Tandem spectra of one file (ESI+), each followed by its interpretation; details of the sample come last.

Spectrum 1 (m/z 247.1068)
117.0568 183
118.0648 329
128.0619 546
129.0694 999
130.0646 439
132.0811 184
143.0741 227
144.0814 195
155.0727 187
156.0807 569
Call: Ion C13H15N2O3+, likely [M+H]+ of C13H14N2O3; structure open. Confidence 0.96. Observed at 148 s.
Chance of each structure for C13H14N2O3 [M+H]+: O=C(O)C1Cc2c([nH]c3ccccc23)C(CO)N1, p=44% | 3-(3-acetylindol-3-yl)-2-aminopropanoic acid, CC(=O)C1(CC(N)C(=O)O)C=Nc2ccccc21, p=10% | 3-[amino(1H-indol-3-yl)methyl]oxetane-3-carboxylic acid, NC(c1c[nH]c2ccccc12)C1(C(=O)O)COC1, p=3% | 2-amino-2-[3-(1H-indol-3-yl)oxetan-3-yl]acetic acid, NC(C(=O)O)C1(c2c[nH]c3ccccc23)COC1, p=3% | 3-amino-5-(hydroxymethyl)-4-(1H-indol-3-yl)oxolan-2-one, NC1C(=O)OC(CO)C1c1c[nH]c2ccccc12, p=3% | none of these, p=37%
Peak formulas, by exact mass: 156.0807 C11H10N+ (C2H5NO3 lost) | 155.0727 C11H9N+• | 144.0814 C10H10N+ (C3H5NO3 lost) | 132.0811 C9H10N+ (C4H5NO3 lost) | 130.0646 C9H8N+ (C4H7NO3 lost) | 129.0694 C10H9+ (C3H6N2O3 lost) | 128.0619 C10H8+• | 118.0648 C8H8N+ (C5H7NO3 lost) | 117.0568 C8H7N+•

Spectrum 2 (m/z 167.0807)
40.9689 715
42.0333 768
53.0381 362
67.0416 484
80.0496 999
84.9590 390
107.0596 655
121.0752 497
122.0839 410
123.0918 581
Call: The ion is C8H11N2O2+. Confidence 0.99. Observed at 133 s.
Peak formulas, by exact mass: 123.0918 C7H11N2+ (CO2 lost) | 122.0839 C7H10N2+• | 121.0752 C7H9N2+ (CH2O2 lost) | 107.0596 C6H7N2+ (C2H4O2 lost) | 80.0496 C5H6N+ (C3H5NO2 lost) | 53.0381 C4H5+ (C4H6N2O2 lost) | 42.0333 C2H4N+ (C6H7NO2 lost)

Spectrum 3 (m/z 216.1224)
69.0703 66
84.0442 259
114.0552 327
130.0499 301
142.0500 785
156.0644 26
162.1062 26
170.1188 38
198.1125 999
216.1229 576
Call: Ion C10H18NO4+, likely [M+H]+ of C10H17NO4; structure open. Confidence 0.99. Observed at 109 s.
Chance of each structure for C10H17NO4 [M+H]+: CC(C)(O)CCN1C(=O)CCC1C(=O)O, p=24% | 1-(5-hydroxypentyl)-5-oxopyrrolidine-2-carboxylic acid, O=C(O)C1CCC(=O)N1CCCCCO, p=6% | none of these, p=70%
Peak formulas, by exact mass: 216.1229 precursor | 198.1125 C10H16NO3+ (H2O lost) | 142.0500 C6H8NO3+ (C4H10O lost) | 130.0499 C5H8NO3+ (C5H10O lost) | 114.0552 C5H8NO2+ (C5H10O2 lost) | 84.0442 C4H6NO+ (C6H12O3 lost) | 69.0703 C5H9+ (C5H9NO4 lost)

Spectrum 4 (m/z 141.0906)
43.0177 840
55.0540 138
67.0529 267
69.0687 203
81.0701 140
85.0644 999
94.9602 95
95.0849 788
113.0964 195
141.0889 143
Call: The ion is C8H13O2+. Confidence 0.99. Observed at 172 s.
Peak formulas, by exact mass: 113.0964 C7H13O+ (CO lost) | 95.0849 C7H11+ (CH2O2 lost) | 85.0644 C5H9O+ (C3H4O lost) | 81.0701 C6H9+ (C2H4O2 lost) | 55.0540 C4H7+ (C4H6O2 lost) | 43.0177 C2H3O+ (C6H10O lost)

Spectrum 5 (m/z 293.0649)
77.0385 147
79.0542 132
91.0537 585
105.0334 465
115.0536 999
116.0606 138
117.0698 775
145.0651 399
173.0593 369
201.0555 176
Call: Ion C14H13O7+, likely [M+H]+ of C14H12O7; structure open. Confidence 0.96. Observed at 113 s.
Peak formulas, by exact mass: 201.0555 C12H9O3+ (C2H4O4 lost) | 173.0593 C11H9O2+ (C3H4O5 lost) | 145.0651 C10H9O+ (C4H4O6 lost) | 117.0698 C9H9+ (C5H4O7 lost) | 115.0536 C9H7+ (C5H6O7 lost) | 105.0334 C7H5O+ (C7H8O6 lost) | 91.0537 C7H7+ | 79.0542 C6H7+ | 77.0385 C6H5+

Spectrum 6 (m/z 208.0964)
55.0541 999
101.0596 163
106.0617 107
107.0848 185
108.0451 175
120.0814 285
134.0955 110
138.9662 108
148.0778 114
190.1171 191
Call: The ion is C11H14NO3+. Confidence 0.98. Observed at 176 s.
Chance of each structure for C11H13NO3 [M+H]+: CC(C)C1C(=O)OCc2ccc(C=O)n21, p=16% | none of these, p=84%
Peak formulas, by exact mass: 134.0955 C9H12N+ (C2H2O3 lost) | 120.0814 C8H10N+ (C3H4O3 lost) | 108.0451 C6H6NO+ (C5H8O2 lost) | 107.0848 C8H11+ (C3H3NO3 lost) | 101.0596 C5H9O2+ (C6H5NO lost) | 55.0541 C4H7+ (C7H7NO3 lost)

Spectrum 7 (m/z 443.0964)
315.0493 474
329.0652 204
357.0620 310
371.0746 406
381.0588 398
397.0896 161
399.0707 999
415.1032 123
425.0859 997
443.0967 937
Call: Ion C22H19O10+, likely [M+H]+ of C22H18O10; structure open. Confidence 0.96. Observed at 185 s.
Peak formulas, by exact mass: 443.0967 precursor | 425.0859 C22H17O9+ (H2O lost) | 415.1032 C21H19O9+ (CO lost) | 399.0707 C20H15O9+ (C2H4O lost) | 397.0896 C21H17O8+ (CH2O2 lost) | 381.0588 C20H13O8+ (C2H6O2 lost) | 371.0746 C19H15O8+ (C3H4O2 lost) | 357.0620 C18H13O8+ (C4H6O2 lost) | 329.0652 C17H13O7+ (C5H6O3 lost) | 315.0493 C16H11O7+ (C6H8O3 lost)

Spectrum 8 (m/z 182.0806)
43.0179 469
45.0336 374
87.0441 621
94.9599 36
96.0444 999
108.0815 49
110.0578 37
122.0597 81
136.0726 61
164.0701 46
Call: Ion C9H12NO3+, likely [M]+ of C9H12NO3; structure open. Confidence 0.82. Observed at 72 s.
Chance of each structure for C9H12NO3 [M]+: O=C(O)CCC[n+]1cccc(O)c1 (in silico), p=20% | none of these, p=80%
Peak formulas, by exact mass: 164.0701 C9H10NO2+ (H2O lost) | 122.0597 C7H8NO+ (C2H4O2 lost) | 108.0815 C7H10N+ (C2H2O3 lost) | 96.0444 C5H6NO+ (C4H6O2 lost) | 87.0441 C4H7O2+ (C5H5NO lost) | 45.0336 C2H5O+ (C7H7NO2 lost) | 43.0179 C2H3O+ (C7H9NO2 lost)

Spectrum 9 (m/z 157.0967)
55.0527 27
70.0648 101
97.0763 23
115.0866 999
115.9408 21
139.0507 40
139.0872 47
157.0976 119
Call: Ion C7H13N2O2+, likely [M+H]+ of C7H12N2O2; structure open. Confidence 0.84. Observed at 80 s.
Chance of each structure for C7H12N2O2 [M+H]+: CC(=O)NC1CCCNC1=O, p=33% | none of these, p=67%
Peak formulas, by exact mass: 157.0976 precursor | 139.0872 C7H11N2O+ (H2O lost) | 115.0866 C5H11N2O+ (C2H2O lost) | 70.0648 C4H8N+ (C3H5NO2 lost)

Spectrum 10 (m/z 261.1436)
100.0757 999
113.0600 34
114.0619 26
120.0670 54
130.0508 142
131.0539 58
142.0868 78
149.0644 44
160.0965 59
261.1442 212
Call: Ion C11H21N2O5+, likely [M+H]+ of C11H20N2O5; structure open. Confidence 0.93. Observed at 112 s.
Chance of each structure for C11H20N2O5 [M+H]+: CC(=O)NCCCCC(=O)NC(C(=O)O)C(C)O (in silico), p=21% | none of these, p=79%
Peak formulas, by exact mass: 261.1442 precursor | 160.0965 C7H14NO3+ (C4H7NO2 lost) | 142.0868 C7H12NO2+ (C4H9NO3 lost) | 130.0508 C5H8NO3+ (C6H13NO2 lost) | 100.0757 C5H10NO+ (C6H11NO4 lost)

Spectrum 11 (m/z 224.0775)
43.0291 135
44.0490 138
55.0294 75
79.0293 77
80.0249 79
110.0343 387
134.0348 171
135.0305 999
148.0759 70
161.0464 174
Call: Ion C8H10N5O3+; neutral C8H9N5O3, RDBE 7; structure open. Observed at 75 s.
Peak formulas, by exact mass: 161.0464 C7H5N4O+ (CH5NO2 lost) | 135.0305 C5H3N4O+ (C3H7NO2 lost) | 134.0348 C6H4N3O+ (C2H6N2O2 lost) | 110.0343 C4H4N3O+ (C4H6N2O2 lost) | 80.0249 C3H2N3+ (C5H8N2O3 lost) | 79.0293 C4H3N2+ (C4H7N3O3 lost) | 55.0294 C2H3N2+ (C6H7N3O3 lost) | 44.0490 C2H6N+ (C6H4N4O3 lost)

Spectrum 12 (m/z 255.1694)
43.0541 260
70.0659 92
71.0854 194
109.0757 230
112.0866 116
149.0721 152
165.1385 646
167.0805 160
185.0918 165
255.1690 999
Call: The ion is C13H23N2O3+. Confidence 0.97. Observed at 91 s.
Peak formulas, by exact mass: 255.1690 precursor | 185.0918 C8H13N2O3+ (C5H10 lost) | 167.0805 C8H11N2O2+ (C5H12O lost) | 165.1385 C10H17N2+ (C3H6O3 lost) | 109.0757 C6H9N2+ (C7H14O3 lost) | 71.0854 C5H11+ (C8H12N2O3 lost) | 70.0659 C4H8N+ (C9H15NO3 lost) | 43.0541 C3H7+

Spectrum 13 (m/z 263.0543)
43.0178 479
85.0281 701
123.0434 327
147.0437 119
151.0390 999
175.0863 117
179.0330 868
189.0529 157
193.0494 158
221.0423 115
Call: Tentative composition C13H11O6+. Confidence 0.88. Observed at 147 s.
Peak formulas, by exact mass: 193.0494 C10H9O4+ (C3H2O2 lost) | 179.0330 C9H7O4+ (C4H4O2 lost) | 151.0390 C8H7O3+ (C5H4O3 lost) | 147.0437 C9H7O2+ (C4H4O4 lost) | 123.0434 C7H7O2+ (C6H4O4 lost) | 85.0281 C4H5O2+ (C9H6O4 lost) | 43.0178 C2H3O+

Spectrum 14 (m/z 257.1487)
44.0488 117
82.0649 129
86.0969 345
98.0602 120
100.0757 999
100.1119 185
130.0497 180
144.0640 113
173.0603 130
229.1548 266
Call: Ion C12H21N2O4+, likely [M+H]+ of C12H20N2O4; structure open. Class: Carboxylic acids and derivatives. Confidence 0.93. Observed at 114 s.
Peak formulas, by exact mass: 229.1548 C11H21N2O3+ (CO lost) | 130.0497 C5H8NO3+ (C7H13NO lost) | 100.1119 C6H14N+ (C6H7NO4 lost) | 100.0757 C5H10NO+ (C7H11NO3 lost) | 98.0602 C5H8NO+ (C7H13NO3 lost) | 86.0969 C5H12N+ (C7H9NO4 lost) | 82.0649 C5H8N+ (C7H13NO4 lost) | 44.0488 C2H6N+

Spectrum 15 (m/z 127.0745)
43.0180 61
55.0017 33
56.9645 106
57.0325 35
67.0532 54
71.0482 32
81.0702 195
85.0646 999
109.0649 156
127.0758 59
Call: The ion is C7H11O2+. Confidence 1.00. Observed at 160 s.
Peak formulas, by exact mass: 127.0758 precursor | 109.0649 C7H9O+ (H2O lost) | 85.0646 C5H9O+ (C2H2O lost) | 81.0702 C6H9+ (CH2O2 lost) | 67.0532 C5H7+ (C2H4O2 lost) | 43.0180 C2H3O+ (C5H8O lost)

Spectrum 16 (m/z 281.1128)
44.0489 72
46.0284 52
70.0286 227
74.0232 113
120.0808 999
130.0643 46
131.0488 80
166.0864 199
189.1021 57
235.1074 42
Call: Level 3: C13H16N2O5 | [M+H]+ | Asp-Phe or isomer | C(=O)(O)C(Cc1ccccc1)N=C(O)C(N)CC(=O)O. Class: Organic acids and derivatives / Carboxylic acids and derivatives. Observed at 125 s.
Peak formulas, by exact mass: 235.1074 C12H15N2O3+ (CH2O2 lost) | 189.1021 C11H13N2O+ (C2H4O4 lost) | 166.0864 C9H12NO2+ (C4H5NO3 lost) | 131.0488 C9H7O+ (C4H10N2O4 lost) | 130.0643 C9H8N+ (C4H9NO5 lost) | 120.0808 C8H10N+ (C5H7NO5 lost) | 70.0286 C3H4NO+ | 46.0284 CH4NO+

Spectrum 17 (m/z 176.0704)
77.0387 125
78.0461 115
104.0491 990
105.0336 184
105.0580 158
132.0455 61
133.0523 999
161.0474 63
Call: Ion C10H10NO2+, likely [M+H]+ of C10H9NO2; structure open. Confidence 0.99. Observed at 135 s.
Peak formulas, by exact mass: 133.0523 C8H7NO+• | 105.0580 C7H7N+• | 105.0336 C7H5O+ (C3H5NO lost) | 104.0491 C7H6N+ (C3H4O2 lost) | 78.0461 C6H6+• | 77.0387 C6H5+ (C4H5NO2 lost)

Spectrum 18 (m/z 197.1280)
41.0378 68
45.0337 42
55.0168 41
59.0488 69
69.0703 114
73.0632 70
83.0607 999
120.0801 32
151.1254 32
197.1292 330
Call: The ion is C10H17N2O2+. Class: Carboxylic acids and derivatives. Confidence 1.00. Observed at 126 s.
Peak formulas, by exact mass: 197.1292 precursor | 83.0607 C4H7N2+ (C6H10O2 lost) | 69.0703 C5H9+ (C5H8N2O2 lost) | 59.0488 C3H7O+ (C7H10N2O lost) | 55.0168 C3H3O+ (C7H14N2O lost) | 45.0337 C2H5O+ (C8H12N2O lost) | 41.0378 C3H5+ (C7H12N2O2 lost)

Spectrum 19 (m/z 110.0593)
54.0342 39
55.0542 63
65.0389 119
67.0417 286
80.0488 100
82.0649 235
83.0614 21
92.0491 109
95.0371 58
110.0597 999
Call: The ion is C6H8NO+. Class: Pyridines and derivatives. Confidence 1.00. Observed at 80 s.
Peak formulas, by exact mass: 110.0597 precursor | 95.0371 C5H5NO+• | 92.0491 C6H6N+ (H2O lost) | 82.0649 C5H8N+ (CO lost) | 80.0488 C5H6N+ (CH2O lost) | 65.0389 C5H5+ (CH3NO lost) | 55.0542 C4H7+ (C2HNO lost) | 54.0342 C3H4N+ (C3H4O lost)

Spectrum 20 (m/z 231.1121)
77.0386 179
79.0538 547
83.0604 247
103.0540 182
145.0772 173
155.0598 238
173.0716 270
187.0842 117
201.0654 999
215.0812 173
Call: The ion is C13H15N2O2+. Confidence 1.00. Observed at 154 s.
Peak formulas, by exact mass: 215.0812 C12H11N2O2+ (CH4 lost) | 201.0654 C11H9N2O2+ (C2H6 lost) | 173.0716 C10H9N2O+ (C3H6O lost) | 155.0598 C10H7N2+ (C3H8O2 lost) | 103.0540 C8H7+ (C5H8N2O2 lost) | 83.0604 C4H7N2+ (C9H8O2 lost) | 79.0538 C6H7+ (C7H8N2O2 lost) | 77.0386 C6H5+ (C7H10N2O2 lost)

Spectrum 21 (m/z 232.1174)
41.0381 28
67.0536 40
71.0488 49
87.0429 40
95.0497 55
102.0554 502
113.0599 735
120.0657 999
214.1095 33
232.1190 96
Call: The ion is C10H18NO5+. Confidence 0.99. Observed at 131 s.
Peak formulas, by exact mass: 232.1190 precursor | 120.0657 C4H10NO3+ (C6H8O2 lost) | 113.0599 C6H9O2+ (C4H9NO3 lost) | 102.0554 C4H8NO2+ (C6H10O3 lost) | 95.0497 C6H7O+ (C4H11NO4 lost) | 71.0488 C4H7O+ (C6H11NO4 lost) | 67.0536 C5H7+ (C5H11NO5 lost)

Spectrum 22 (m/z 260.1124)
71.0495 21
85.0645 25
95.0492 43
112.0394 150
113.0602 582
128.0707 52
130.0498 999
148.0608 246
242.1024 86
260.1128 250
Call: Ion C11H18NO6+, likely [M+H]+ of C11H17NO6; structure open. Confidence 0.81. Observed at 109 s.
Peak formulas, by exact mass: 260.1128 precursor | 242.1024 C11H16NO5+ (H2O lost) | 148.0608 C5H10NO4+ (C6H8O2 lost) | 130.0498 C5H8NO3+ (C6H10O3 lost) | 128.0707 C6H10NO2+ (C5H8O4 lost) | 113.0602 C6H9O2+ (C5H9NO4 lost) | 112.0394 C5H6NO2+ (C6H12O4 lost) | 95.0492 C6H7O+ (C5H11NO5 lost)

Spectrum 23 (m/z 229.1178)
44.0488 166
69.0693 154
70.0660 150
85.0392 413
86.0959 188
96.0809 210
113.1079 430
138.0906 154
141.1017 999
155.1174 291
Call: Ion C10H17N2O4+, likely [M+H]+ of C10H16N2O4; structure open. Class: Carboxylic acids and derivatives. Confidence 0.91. Observed at 126 s.
Chance of each structure for C10H16N2O4 [M+H]+: 2-(5-butan-2-yl-3,6-dioxopiperazin-2-yl)acetic acid, CCC(C)C1NC(=O)C(CC(=O)O)NC1=O (in silico), p=10% | CC(C)CC1NC(=O)C(CC(=O)O)NC1=O, p=9% | none of these, p=81%
Peak formulas, by exact mass: 155.1174 C8H15N2O+ (C2H2O3 lost) | 141.1017 C7H13N2O+ (C3H4O3 lost) | 138.0906 C8H12NO+ (C2H5NO3 lost) | 113.1079 C6H13N2+ (C4H4O4 lost) | 96.0809 C6H10N+ (C4H7NO4 lost) | 86.0959 C5H12N+ (C5H5NO4 lost) | 85.0392 C3H5N2O+ (C7H12O3 lost) | 70.0660 C4H8N+ (C6H9NO4 lost) | 69.0693 C5H9+ (C5H8N2O4 lost) | 44.0488 C2H6N+ (C8H11NO4 lost)

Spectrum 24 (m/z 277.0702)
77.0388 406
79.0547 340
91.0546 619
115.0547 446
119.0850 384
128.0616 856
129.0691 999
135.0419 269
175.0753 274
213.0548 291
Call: Best formula C14H12O6 as [M+H]+; not identified further. Observed at 145 s.
Peak formulas, by exact mass: 213.0548 C13H9O3+ (CH2O2 + H2O lost) | 175.0753 C11H11O2+ (C3H2O4 lost) | 129.0691 C10H9+ (C4H4O6 lost) | 128.0616 C10H8+• | 115.0547 C9H7+ (C5H6O6 lost) | 91.0546 C7H7+ (C7H6O6 lost) | 79.0547 C6H7+ (C8H6O6 lost) | 77.0388 C6H5+

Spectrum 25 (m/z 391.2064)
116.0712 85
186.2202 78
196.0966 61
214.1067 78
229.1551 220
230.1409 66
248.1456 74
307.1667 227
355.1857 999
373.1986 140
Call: Ion C17H31N2O8+, likely [M+H]+ of C17H30N2O8; structure open. Class: Carboxylic acids and derivatives. Confidence 0.96. Observed at 104 s.
Peak formulas, by exact mass: 373.1986 C17H29N2O7+ (H2O lost) | 355.1857 C17H27N2O6+ (2 H2O lost) | 307.1667 C16H23N2O4+ (CH8O4 lost) | 229.1551 C11H21N2O3+ (C6H10O5 lost) | 214.1067 C10H16NO4+ (C7H15NO4 lost) | 196.0966 C10H14NO3+ (C7H17NO5 lost) | 186.2202 C12H28N+ | 116.0712 C5H10NO2+

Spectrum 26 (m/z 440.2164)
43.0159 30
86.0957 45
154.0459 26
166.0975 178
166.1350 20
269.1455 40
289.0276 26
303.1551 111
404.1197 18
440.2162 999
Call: Not annotated. Observed at 175 s.

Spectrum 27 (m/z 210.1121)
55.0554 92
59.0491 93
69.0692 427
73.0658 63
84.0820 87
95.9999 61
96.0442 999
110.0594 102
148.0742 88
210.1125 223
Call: Tentative composition C11H16NO3+. Confidence 0.58. Observed at 130 s.
Chance of each structure for C11H15NO3 [M+H]+: 6-(4-oxo-1-pyridinyl)hexanoic acid, O=C(O)CCCCCn1ccc(=O)cc1, p=11% | 6-pyridin-3-yloxyhexanoic acid, O=C(O)CCCCCOc1cccnc1, p=5% | none of these, p=84%
Peak formulas, by exact mass: 210.1125 precursor | 110.0594 C6H8NO+ (C5H8O2 lost) | 96.0442 C5H6NO+ (C6H10O2 lost) | 73.0658 C4H9O+ (C7H7NO2 lost) | 69.0692 C5H9+ (C6H7NO3 lost) | 59.0491 C3H7O+ (C8H9NO2 lost)

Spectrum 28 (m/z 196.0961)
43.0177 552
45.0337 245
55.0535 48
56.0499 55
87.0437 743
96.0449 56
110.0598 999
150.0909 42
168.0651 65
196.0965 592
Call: The ion is C10H14NO3+. Confidence 1.00. Observed at 90 s.
Peak formulas, by exact mass: 196.0965 precursor | 168.0651 C8H10NO3+ (C2H4 lost) | 150.0909 C9H12NO+ (CH2O2 lost) | 110.0598 C6H8NO+ (C4H6O2 lost) | 96.0449 C5H6NO+ (C5H8O2 lost) | 87.0437 C4H7O2+ (C6H7NO lost) | 56.0499 C3H6N+ (C7H8O3 lost) | 55.0535 C4H7+ (C6H7NO3 lost) | 45.0337 C2H5O+ (C8H9NO2 lost) | 43.0177 C2H3O+ (C8H11NO2 lost)

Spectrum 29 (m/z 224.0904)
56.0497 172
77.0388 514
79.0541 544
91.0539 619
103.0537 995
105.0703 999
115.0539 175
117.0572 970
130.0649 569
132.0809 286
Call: Ion C11H14NO4+, likely [M+H]+ of C11H13NO4; structure open. Confidence 0.86. Observed at 94 s.
Peak formulas, by exact mass: 132.0809 C9H10N+ (C2H4O4 lost) | 130.0649 C9H8N+ (C2H6O4 lost) | 117.0572 C8H7N+• | 115.0539 C9H7+ (C2H7NO4 lost) | 105.0703 C8H9+ (C3H5NO4 lost) | 103.0537 C8H7+ (C3H7NO4 lost) | 91.0539 C7H7+ (C4H7NO4 lost) | 79.0541 C6H7+ (C5H7NO4 lost) | 77.0388 C6H5+ (C5H9NO4 lost) | 56.0497 C3H6N+ (C8H8O4 lost)

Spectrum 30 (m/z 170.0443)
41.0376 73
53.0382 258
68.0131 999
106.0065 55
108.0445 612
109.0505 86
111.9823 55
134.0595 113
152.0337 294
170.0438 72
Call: Ion C7H8NO4+, likely [M+H]+ of C7H7NO4; structure open. Confidence 0.86. Observed at 139 s.
Peak formulas, by exact mass: 170.0438 precursor | 152.0337 C7H6NO3+ (H2O lost) | 108.0445 C6H6NO+ (CH2O3 lost) | 68.0131 C3H2NO+ (C4H6O3 lost) | 53.0382 C4H5+ (C3H3NO4 lost) | 41.0376 C3H5+ (C4H3NO4 lost)

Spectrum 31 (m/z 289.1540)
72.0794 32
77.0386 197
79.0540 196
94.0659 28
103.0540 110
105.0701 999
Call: The ion is C16H21N2O3+. Confidence 0.99. Observed at 116 s.
Peak formulas, by exact mass: 105.0701 C8H9+ (C8H12N2O3 lost) | 103.0540 C8H7+ (C8H14N2O3 lost) | 79.0540 C6H7+ | 77.0386 C6H5+

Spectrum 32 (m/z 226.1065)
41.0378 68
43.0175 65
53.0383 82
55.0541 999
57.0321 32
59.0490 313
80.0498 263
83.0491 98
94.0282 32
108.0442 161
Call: Ion C11H16NO4+, likely [M+H]+ of C11H15NO4; structure open. Confidence 0.97. Observed at 75 s.
Peak formulas, by exact mass: 108.0442 C6H6NO+ (C5H10O3 lost) | 83.0491 C5H7O+ (C6H9NO3 lost) | 80.0498 C5H6N+ (C6H10O4 lost) | 59.0490 C3H7O+ (C8H9NO3 lost) | 55.0541 C4H7+ (C7H9NO4 lost) | 53.0383 C4H5+ (C7H11NO4 lost) | 43.0175 C2H3O+ (C9H13NO3 lost) | 41.0378 C3H5+ (C8H11NO4 lost)

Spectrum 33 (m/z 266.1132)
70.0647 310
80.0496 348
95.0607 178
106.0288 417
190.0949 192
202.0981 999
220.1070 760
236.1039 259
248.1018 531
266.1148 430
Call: Ion C12H16N3O4+, likely [M+H]+ of C12H15N3O4; structure open. Class: Carboxylic acids and derivatives. Confidence 0.95. Observed at 119 s.
Peak formulas, by exact mass: 266.1148 precursor | 248.1018 C12H14N3O3+ (H2O lost) | 236.1039 C11H14N3O3+ (CH2O lost) | 220.1070 C11H14N3O2+ (CH2O2 lost) | 202.0981 C11H12N3O+ (CH2O2 + H2O lost) | 106.0288 C6H4NO+ (C6H12N2O3 lost) | 95.0607 C5H7N2+ (C7H9NO4 lost) | 80.0496 C5H6N+ (C7H10N2O4 lost) | 70.0647 C4H8N+ (C8H8N2O4 lost)

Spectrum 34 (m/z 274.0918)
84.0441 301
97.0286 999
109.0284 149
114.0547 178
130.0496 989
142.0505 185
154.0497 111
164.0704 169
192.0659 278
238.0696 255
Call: The ion is C11H16NO7+. Class: Carboxylic acids and derivatives. Confidence 0.99. Observed at 73 s.
Chance of each structure for C11H17NO8 [M+H-H2O]+: N-Fructosyl pyroglutamate, O=C(O)C1CCC(=O)N1CC1(O)OC(CO)C(O)C1O, p=12% | O=C(O)C1CCC(=O)N1CC1(O)OCC(O)C(O)C1O, p=7% | O=C(CN1C(=O)CCC1C(=O)O)C(O)C(O)C(O)CO, p=4% | none of these, p=77%
Peak formulas, by exact mass: 238.0696 C11H12NO5+ (2 H2O lost) | 192.0659 C10H10NO3+ (CH6O4 lost) | 164.0704 C9H10NO2+ (C2H6O5 lost) | 154.0497 C7H8NO3+ (C4H8O4 lost) | 142.0505 C6H8NO3+ (C5H8O4 lost) | 130.0496 C5H8NO3+ (C6H8O4 lost) | 114.0547 C5H8NO2+ (C6H8O5 lost) | 109.0284 C6H5O2+ (C5H11NO5 lost) | 97.0286 C5H5O2+ (C6H11NO5 lost) | 84.0441 C4H6NO+ (C7H10O6 lost)

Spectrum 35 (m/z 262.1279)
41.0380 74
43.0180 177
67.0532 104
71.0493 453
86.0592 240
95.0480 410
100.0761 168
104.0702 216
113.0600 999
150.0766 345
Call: Ion C11H20NO6+, likely [M+H]+ of C11H19NO6; structure open. Confidence 0.96. Observed at 115 s.
Chance of each structure for C11H19NO6 [M+H]+: CC(=CC(=O)N(O)CCCC(O)C(=O)O)CCO (in silico), p=16% | none of these, p=84%
Peak formulas, by exact mass: 150.0766 C5H12NO4+ (C6H8O2 lost) | 113.0600 C6H9O2+ (C5H11NO4 lost) | 104.0702 C4H10NO2+ (C7H10O4 lost) | 100.0761 C5H10NO+ (C6H10O5 lost) | 95.0480 C6H7O+ (C5H13NO5 lost) | 86.0592 C4H8NO+ (C7H12O5 lost) | 71.0493 C4H7O+ (C7H13NO5 lost) | 67.0532 C5H7+ (C6H13NO6 lost) | 43.0180 C2H3O+ | 41.0380 C3H5+

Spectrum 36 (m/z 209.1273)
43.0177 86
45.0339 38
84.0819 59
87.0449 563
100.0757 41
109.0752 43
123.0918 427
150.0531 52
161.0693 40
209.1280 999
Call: The ion is C11H17N2O2+. Confidence 0.99. Observed at 83 s.
Chance of each structure for C11H17N2O2 [M]+: CC(=O)OCC[n+]1ccc(N(C)C)cc1 (in silico), p=13% | CN(C)c1cc[n+](CCCC(=O)O)cc1 (in silico), p=3% | none of these, p=84%
Peak formulas, by exact mass: 209.1280 precursor | 123.0918 C7H11N2+ (C4H6O2 lost) | 109.0752 C6H9N2+ (C5H8O2 lost) | 100.0757 C5H10NO+ (C6H7NO lost) | 87.0449 C4H7O2+ (C7H10N2 lost) | 45.0339 C2H5O+ (C9H12N2O lost) | 43.0177 C2H3O+ (C9H14N2O lost)

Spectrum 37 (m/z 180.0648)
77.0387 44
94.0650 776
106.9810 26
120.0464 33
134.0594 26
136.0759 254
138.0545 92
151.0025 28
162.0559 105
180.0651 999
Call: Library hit: 4-Acetamidobenzoic acid; C9H9NO3; [M+H]+; c1(C(=O)O)ccc(NC(C)=O)cc1. Class: Benzenoids / Benzene and substituted derivatives. Observed at 146 s.
Peak formulas, by exact mass: 180.0651 precursor | 162.0559 C9H8NO2+ (H2O lost) | 138.0545 C7H8NO2+ (C2H2O lost) | 136.0759 C8H10NO+ (CO2 lost) | 134.0594 C8H8NO+ (CH2O2 lost) | 94.0650 C6H8N+ (C3H2O3 lost) | 77.0387 C6H5+ phenyl

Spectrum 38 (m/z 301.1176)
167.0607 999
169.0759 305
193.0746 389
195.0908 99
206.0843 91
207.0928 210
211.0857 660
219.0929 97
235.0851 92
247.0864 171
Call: Ion C16H17N2O4+, likely [M+H]+ of C16H16N2O4; structure open. Class: Harmala alkaloids. Confidence 0.97. Observed at 170 s.
Chance of each structure for C16H16N2O4 [M+H]+: 3,4,5-trihydroxy-1-(9H-pyrido[3,4-b]indol-1-yl)pentan-1-one, O=C(CC(O)C(O)CO)c1nccc2c1[nH]c1ccccc12, p=51% | none of these, p=49%
Peak formulas, by exact mass: 247.0864 C16H11N2O+ (3 H2O lost) | 235.0851 C15H11N2O+ (CH6O3 lost) | 219.0929 C15H11N2+ (CH6O4 lost) | 211.0857 C13H11N2O+ (C3H6O3 lost) | 207.0928 C14H11N2+ (C2H6O4 lost) | 195.0908 C13H11N2+ (C3H6O4 lost) | 193.0746 C13H9N2+ (C3H8O4 lost) | 169.0759 C11H9N2+ (C5H8O4 lost) | 167.0607 C11H7N2+ (C5H10O4 lost)

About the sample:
Organism or sample type: Penicillium atrosanguineum
Acquired on: 6545 Q-TOF LC/MS
Preparation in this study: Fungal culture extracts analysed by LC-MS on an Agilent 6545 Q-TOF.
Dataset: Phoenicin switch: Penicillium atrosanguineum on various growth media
